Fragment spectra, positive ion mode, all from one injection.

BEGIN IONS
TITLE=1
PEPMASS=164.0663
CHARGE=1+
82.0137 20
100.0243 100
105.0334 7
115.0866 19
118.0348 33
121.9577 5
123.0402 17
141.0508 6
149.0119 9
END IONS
Not annotated. It comes off at 395 s.

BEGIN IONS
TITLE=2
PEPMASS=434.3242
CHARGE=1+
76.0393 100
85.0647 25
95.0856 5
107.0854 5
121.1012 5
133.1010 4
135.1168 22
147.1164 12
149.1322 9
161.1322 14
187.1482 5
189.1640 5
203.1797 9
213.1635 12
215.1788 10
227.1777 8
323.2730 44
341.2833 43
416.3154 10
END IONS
[M+H]+ of C26H43NO4: Glycolithocholic acid, CC(CCC(=O)NCC(=O)O)C1CCC2C3CCC4CC(O)CCC4(C)C3CCC12C, or an isomer much like it. Likely class: Steroids and steroid derivatives. Estimated probability 0.98. It comes off at 404 s.
Possible structures for C26H43NO4 [M+H]+ (probability): Glycolithocholic acid, CC(CCC(=O)NCC(=O)O)C1CCC2C3CCC4CC(O)CCC4(C)C3CCC12C: 0.30 | CC(CC(O)C(=O)NCC(=O)O)C1CCC2C3CCC4CCCCC4(C)C3CCC12C: 0.04 | none of these: 0.66
Annotated peaks: 76.0393: C2H6NO2+ | 85.0647: C5H9O+ | 95.0856: C7H11+ | 107.0854: C8H11+ | 121.1012: C9H13+ | 133.1010: C10H13+ | 135.1168: C10H15+ | 147.1164: C11H15+ | 149.1322: C11H17+ | 161.1322: C12H17+ | 187.1482: C14H19+ | 189.1640: C14H21+ | 203.1797: C15H23+ | 213.1635: C16H21+ | 215.1788: C16H23+ | 323.2730: C24H35+ | 341.2833: C24H37O+ | 416.3154: C26H42NO3+

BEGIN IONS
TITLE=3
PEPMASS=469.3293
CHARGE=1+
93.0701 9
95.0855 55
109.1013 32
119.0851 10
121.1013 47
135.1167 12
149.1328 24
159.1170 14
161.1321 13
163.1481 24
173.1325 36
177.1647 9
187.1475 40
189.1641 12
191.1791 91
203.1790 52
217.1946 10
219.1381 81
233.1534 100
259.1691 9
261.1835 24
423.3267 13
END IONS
Composition C30H45O4+; not identified further. Likely class: Prenol lipids. Estimated probability 1.00. It comes off at 404 s.
Annotated peaks: 93.0701: C7H9+ | 95.0855: C7H11+ | 109.1013: C8H13+ | 119.0851: C9H11+ | 121.1013: C9H13+ | 135.1167: C10H15+ | 149.1328: C11H17+ | 159.1170: C12H15+ | 161.1321: C12H17+ | 163.1481: C12H19+ | 173.1325: C13H17+ | 187.1475: C14H19+ | 189.1641: C14H21+ | 191.1791: C14H23+ | 203.1790: C15H23+ | 217.1946: C16H25+ | 219.1381: C14H19O2+ | 233.1534: C15H21O2+ | 259.1691: C17H23O2+ | 423.3267: C29H43O2+

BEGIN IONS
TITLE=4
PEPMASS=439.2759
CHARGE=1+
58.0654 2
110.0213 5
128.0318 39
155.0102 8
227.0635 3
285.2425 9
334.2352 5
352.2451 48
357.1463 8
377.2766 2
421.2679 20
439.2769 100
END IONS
Likely formula C21H40N2O6 ([M+Na]+, ion C21H40N2NaO6+). Estimated probability 0.97. It comes off at 407 s.
Possible structures for C21H40N2O6 [M+Na]+ (probability): CCCCCCCCCCCCCC(O)CC(=O)NCC(=O)NC(CO)C(=O)O (in silico): 0.07 | CC(C)CCCCCCCCCCC(O)CC(=O)NCC(=O)NC(CO)C(=O)O (in silico): 0.05 | none of these: 0.88
Annotated peaks: 58.0654: C3H8N+ | 110.0213: C3H5NNaO2+ | 128.0318: C3H7NNaO3+ | 227.0635: C7H12N2NaO5+ | 285.2425: C17H33O3+ | 334.2352: C18H33NNaO3+ | 352.2451: C18H35NNaO4+ | 377.2766: C20H38N2NaO3+ | 421.2679: C21H38N2NaO5+ | 439.2769: C21H40N2NaO6+ precursor

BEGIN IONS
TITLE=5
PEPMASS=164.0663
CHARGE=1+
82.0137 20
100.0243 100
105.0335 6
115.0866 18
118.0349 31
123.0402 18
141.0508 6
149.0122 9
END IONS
Unknown. It comes off at 409 s.

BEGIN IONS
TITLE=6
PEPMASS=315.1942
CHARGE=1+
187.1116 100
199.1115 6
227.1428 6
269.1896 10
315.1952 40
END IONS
[M+H]+, C20H26O3, CC(C)c1ccc2c(c1)C(=O)CC1C(C)(C(=O)O)CCCC21C, 1,4a-dimethyl-9-oxo-7-propan-2-yl-3,4,10,10a-tetrahydro-2H-phenanthrene-1-carboxylic acid [level 2]. It comes off at 414 s.
Annotated peaks: 187.1116: C13H15O+ | 199.1115: C14H15O+ | 227.1428: C16H19O+ | 269.1896: C19H25O+ | 315.1952: C20H27O3+ precursor

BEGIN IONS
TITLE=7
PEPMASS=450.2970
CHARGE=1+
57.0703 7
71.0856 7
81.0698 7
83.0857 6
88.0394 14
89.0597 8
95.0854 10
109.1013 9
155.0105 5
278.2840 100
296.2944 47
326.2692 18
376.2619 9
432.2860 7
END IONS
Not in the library, but it fragments like LPE O-18:2 offset by -14.0157 = -CH2. So [M+H]+ of C22H44NO6P. The formula is firmer than the structure. It comes off at 420 s.
Annotated peaks: 57.0703: C4H9+ | 71.0856: C5H11+ | 81.0698: C6H9+ | 83.0857: C6H11+ | 95.0854: C7H11+ | 109.1013: C8H13+ | 155.0105: C3H8O5P+ | 278.2840: C19H36N+ | 296.2944: C19H38NO+ | 376.2619: C19H39NO4P+ | 432.2860: C22H43NO5P+

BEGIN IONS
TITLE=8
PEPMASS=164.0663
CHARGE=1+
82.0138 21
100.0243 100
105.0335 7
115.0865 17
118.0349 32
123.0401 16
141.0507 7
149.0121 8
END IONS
Not annotated. It comes off at 421 s.

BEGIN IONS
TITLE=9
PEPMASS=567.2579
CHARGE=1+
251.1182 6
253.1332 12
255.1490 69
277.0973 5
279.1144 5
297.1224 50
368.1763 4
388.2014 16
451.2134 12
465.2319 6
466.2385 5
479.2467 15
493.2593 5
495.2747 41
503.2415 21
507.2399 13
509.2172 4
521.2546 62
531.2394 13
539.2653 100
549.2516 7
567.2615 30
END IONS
Likely formula C33H34N4O5 ([M+H]+, ion C33H35N4O5+). Likely class: Tetrapyrroles and derivatives. Estimated probability 0.96. It comes off at 439 s.
Annotated peaks: 251.1182: C16H15N2O+ | 253.1332: C16H17N2O+ | 255.1490: C16H19N2O+ | 277.0973: C17H13N2O2+ | 297.1224: C17H17N2O3+ | 368.1763: C24H22N3O+ | 388.2014: C24H26N3O2+ | 451.2134: C28H27N4O2+ | 466.2385: C31H32NO3+ | 479.2467: C32H33NO3+• | 493.2593: C31H33N4O2+ | 495.2747: C31H35N4O2+ | 503.2415: C29H33N3O5+• | 509.2172: C30H29N4O4+ | 521.2546: C32H33N4O3+ | 531.2394: C33H31N4O3+ | 539.2653: C32H35N4O4+ | 567.2615: C33H35N4O5+ precursor

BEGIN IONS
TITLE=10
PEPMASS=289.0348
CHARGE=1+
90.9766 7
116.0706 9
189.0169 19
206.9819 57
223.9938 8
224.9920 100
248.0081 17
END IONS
No annotation. It comes off at 449 s.

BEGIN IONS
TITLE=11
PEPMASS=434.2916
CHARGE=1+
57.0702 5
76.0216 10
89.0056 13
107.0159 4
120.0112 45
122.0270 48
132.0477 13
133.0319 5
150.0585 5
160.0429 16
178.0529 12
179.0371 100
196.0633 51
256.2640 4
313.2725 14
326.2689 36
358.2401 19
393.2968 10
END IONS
Likely formula C22H43NO5S ([M+H]+, ion C22H44NO5S+). Likely class: Carboxylic acids and derivatives. Estimated probability 0.98. It comes off at 454 s.
Possible structures for C22H43NO5S [M+H]+ (probability): CCCCCCCCCCCCCCCC(=O)NC(CSCC(O)CO)C(=O)O: 0.50 | CCCCCCCCCCCCCCCC(=O)NC(CSC(CO)CO)C(=O)O: 0.09 | none of these: 0.41
Annotated peaks: 57.0702: C4H9+ | 76.0216: C2H6NS+ | 89.0056: C3H5OS+ | 107.0159: C3H7O2S+ | 120.0112: C3H6NO2S+ | 122.0270: C3H8NO2S+ | 132.0477: C5H10NOS+ | 133.0319: C5H9O2S+ | 150.0585: C5H12NO2S+ | 160.0429: C6H10NO2S+ | 178.0529: C6H12NO3S+ | 179.0371: C6H11O4S+ | 196.0633: C6H14NO4S+ | 256.2640: C16H34NO+ | 313.2725: C19H37O3+ | 326.2689: C19H36NO3+ | 358.2401: C19H36NO3S+

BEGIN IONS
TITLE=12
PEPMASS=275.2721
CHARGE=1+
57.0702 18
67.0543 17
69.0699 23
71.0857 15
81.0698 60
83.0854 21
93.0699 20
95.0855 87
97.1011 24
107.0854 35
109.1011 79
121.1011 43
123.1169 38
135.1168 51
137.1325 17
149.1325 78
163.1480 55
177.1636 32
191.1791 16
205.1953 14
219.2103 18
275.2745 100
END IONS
Composition C20H35+; not identified further. Estimated probability 1.00. It comes off at 460 s.
Annotated peaks: 57.0702: C4H9+ | 67.0543: C5H7+ | 69.0699: C5H9+ | 71.0857: C5H11+ | 81.0698: C6H9+ | 83.0854: C6H11+ | 93.0699: C7H9+ | 95.0855: C7H11+ | 97.1011: C7H13+ | 107.0854: C8H11+ | 109.1011: C8H13+ | 121.1011: C9H13+ | 123.1169: C9H15+ | 135.1168: C10H15+ | 137.1325: C10H17+ | 149.1325: C11H17+ | 163.1480: C12H19+ | 177.1636: C13H21+ | 191.1791: C14H23+ | 205.1953: C15H25+ | 219.2103: C16H27+ | 275.2745: C20H35+ precursor

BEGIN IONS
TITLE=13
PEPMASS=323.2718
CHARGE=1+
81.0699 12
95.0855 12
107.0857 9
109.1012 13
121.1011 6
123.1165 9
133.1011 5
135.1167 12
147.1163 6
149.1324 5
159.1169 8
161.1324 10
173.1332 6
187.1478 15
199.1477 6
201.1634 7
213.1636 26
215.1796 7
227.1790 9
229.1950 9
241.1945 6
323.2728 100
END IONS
Composition C24H35+; not identified further. Estimated probability 0.94. It comes off at 460 s.
Annotated peaks: 81.0699: C6H9+ | 95.0855: C7H11+ | 107.0857: C8H11+ | 109.1012: C8H13+ | 121.1011: C9H13+ | 123.1165: C9H15+ | 133.1011: C10H13+ | 135.1167: C10H15+ | 147.1163: C11H15+ | 149.1324: C11H17+ | 159.1169: C12H15+ | 161.1324: C12H17+ | 173.1332: C13H17+ | 187.1478: C14H19+ | 199.1477: C15H19+ | 201.1634: C15H21+ | 213.1636: C16H21+ | 215.1796: C16H23+ | 227.1790: C17H23+ | 229.1950: C17H25+ | 241.1945: C18H25+ | 323.2728: C24H35+ precursor

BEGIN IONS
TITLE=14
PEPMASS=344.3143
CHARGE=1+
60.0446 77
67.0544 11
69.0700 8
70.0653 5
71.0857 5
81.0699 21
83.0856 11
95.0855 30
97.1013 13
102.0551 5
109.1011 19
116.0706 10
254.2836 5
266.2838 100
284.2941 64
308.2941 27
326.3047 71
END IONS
Lipid Cer 20:0;O2 (C20H41NO3, [M+H]+); chains and positions are not fixed. Estimated probability 0.91. It comes off at 477 s.
Annotated peaks: 60.0446: C2H6NO+ | 67.0544: C5H7+ | 69.0700: C5H9+ | 70.0653: C4H8N+ | 71.0857: C5H11+ | 81.0699: C6H9+ | 83.0856: C6H11+ | 95.0855: C7H11+ | 97.1013: C7H13+ | 102.0551: C4H8NO2+ | 109.1011: C8H13+ | 116.0706: C5H10NO2+ | 254.2836: C17H36N+ | 266.2838: C18H36N+ | 284.2941: C18H38NO+ | 308.2941: C20H38NO+ | 326.3047: C20H40NO2+

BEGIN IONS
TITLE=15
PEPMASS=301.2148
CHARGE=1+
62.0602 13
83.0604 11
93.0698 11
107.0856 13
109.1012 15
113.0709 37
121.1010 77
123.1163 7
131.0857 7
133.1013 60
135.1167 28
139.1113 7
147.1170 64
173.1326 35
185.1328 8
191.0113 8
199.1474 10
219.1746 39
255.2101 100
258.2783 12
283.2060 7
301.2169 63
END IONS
Composition C20H29O2+; not identified further. Estimated probability 1.00. It comes off at 489 s.
Annotated peaks: 93.0698: C7H9+ | 107.0856: C8H11+ | 109.1012: C8H13+ | 121.1010: C9H13+ | 123.1163: C9H15+ | 131.0857: C10H11+ | 133.1013: C10H13+ | 135.1167: C10H15+ | 139.1113: C9H15O+ | 147.1170: C11H15+ | 173.1326: C13H17+ | 185.1328: C14H17+ | 199.1474: C15H19+ | 219.1746: C15H23O+ | 255.2101: C19H27+ | 283.2060: C20H27O+ | 301.2169: C20H29O2+ precursor

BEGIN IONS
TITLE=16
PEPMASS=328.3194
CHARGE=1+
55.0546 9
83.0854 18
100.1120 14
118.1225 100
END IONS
Likely formula C20H41NO2 ([M+H]+, ion C20H42NO2+). Estimated probability 0.94. It comes off at 497 s.
Annotated peaks: 55.0546: C4H7+ | 83.0854: C6H11+ | 100.1120: C6H14N+ | 118.1225: C6H16NO+

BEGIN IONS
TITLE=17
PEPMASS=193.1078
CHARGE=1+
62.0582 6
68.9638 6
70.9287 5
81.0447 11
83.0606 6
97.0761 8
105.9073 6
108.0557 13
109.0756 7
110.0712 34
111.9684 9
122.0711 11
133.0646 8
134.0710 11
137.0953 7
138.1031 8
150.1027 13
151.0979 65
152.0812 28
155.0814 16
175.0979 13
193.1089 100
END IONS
Composition C9H13N4O+; not identified further. Estimated probability 0.92. It comes off at 508 s.
Annotated peaks: 81.0447: C4H5N2+ | 83.0606: C4H7N2+ | 97.0761: C5H9N2+ | 108.0557: C5H6N3+ | 109.0756: C6H9N2+ | 110.0712: C5H8N3+ | 122.0711: C6H8N3+ | 134.0710: C7H8N3+ | 138.1031: C7H12N3+ | 150.1027: C8H12N3+ | 151.0979: C7H11N4+ | 152.0812: C7H10N3O+ | 175.0979: C9H11N4+ | 193.1089: C9H13N4O+ precursor

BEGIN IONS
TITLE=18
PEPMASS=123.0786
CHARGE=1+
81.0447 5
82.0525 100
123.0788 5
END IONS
Unknown. It comes off at 691 s.

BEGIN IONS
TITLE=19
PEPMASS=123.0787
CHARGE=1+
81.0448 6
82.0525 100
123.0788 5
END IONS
Unknown. It comes off at 708 s.

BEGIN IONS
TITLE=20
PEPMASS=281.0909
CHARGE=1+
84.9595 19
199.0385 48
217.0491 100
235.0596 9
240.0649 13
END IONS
Not annotated. It comes off at 723 s.

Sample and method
Species: Mandrillus sphinx
Mass spectrometer: Q Exactive
Preparation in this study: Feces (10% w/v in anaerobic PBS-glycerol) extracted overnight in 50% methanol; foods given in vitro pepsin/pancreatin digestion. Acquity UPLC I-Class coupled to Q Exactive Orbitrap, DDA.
Extract: 50% methanol
Method: LC-MS/MS, Q Exactive, DDA
Material: feces
Dataset: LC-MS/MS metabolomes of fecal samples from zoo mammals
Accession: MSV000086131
